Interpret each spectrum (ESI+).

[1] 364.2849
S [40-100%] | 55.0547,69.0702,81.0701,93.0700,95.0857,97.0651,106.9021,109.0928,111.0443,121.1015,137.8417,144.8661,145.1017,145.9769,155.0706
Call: Ion formula C22H38NO3+; adduct and structure open. RT 5.2 min.

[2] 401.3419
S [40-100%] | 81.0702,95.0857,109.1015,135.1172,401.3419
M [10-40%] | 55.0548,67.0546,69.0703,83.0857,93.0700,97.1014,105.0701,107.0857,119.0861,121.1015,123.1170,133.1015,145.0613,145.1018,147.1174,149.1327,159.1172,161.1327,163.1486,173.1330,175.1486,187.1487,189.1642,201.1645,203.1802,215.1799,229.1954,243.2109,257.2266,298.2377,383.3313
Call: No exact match. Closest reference: 24(S)-hydroxycholesterol, CC(C)C(O)CCC(C)C1CCC2C3CC=C4CC(O)CCC4(C)C3CCC12C ([M+H-H2O]+ 385.3465), shifted by +15.9949 (+O). 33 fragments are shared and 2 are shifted. That gives C27H45O2+. Reads as an extra oxygen (hydroxylated or oxidized form). The scaffold is a hypothesis. RT 4.9 min.

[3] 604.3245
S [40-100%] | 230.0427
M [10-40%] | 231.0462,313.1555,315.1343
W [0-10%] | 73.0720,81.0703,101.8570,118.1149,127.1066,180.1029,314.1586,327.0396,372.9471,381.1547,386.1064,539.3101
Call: No annotation. RT 5.3 min.

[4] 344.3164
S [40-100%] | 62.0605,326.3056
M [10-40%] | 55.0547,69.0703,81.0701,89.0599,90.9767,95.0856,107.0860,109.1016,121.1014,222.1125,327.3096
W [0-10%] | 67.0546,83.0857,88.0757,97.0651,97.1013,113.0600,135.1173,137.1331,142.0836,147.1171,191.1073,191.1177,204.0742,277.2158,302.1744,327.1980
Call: Ion formula C20H42NO3+; adduct and structure open. RT 5.2 min.

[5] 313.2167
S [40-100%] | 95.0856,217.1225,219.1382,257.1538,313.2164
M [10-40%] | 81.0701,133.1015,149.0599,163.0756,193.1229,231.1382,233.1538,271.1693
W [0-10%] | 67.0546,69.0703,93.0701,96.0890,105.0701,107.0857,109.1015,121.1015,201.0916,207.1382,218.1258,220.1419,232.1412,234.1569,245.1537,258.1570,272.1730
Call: Ion formula C21H29O2+; adduct and structure open. RT 5.4 min.

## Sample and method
Species: Homo sapiens
Acquired on: Q Exactive
Preparation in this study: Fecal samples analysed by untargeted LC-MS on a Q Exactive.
Clinical group: inflammatory bowel disease
Material: feces
Title: IBD Stool Samples Metabolomics
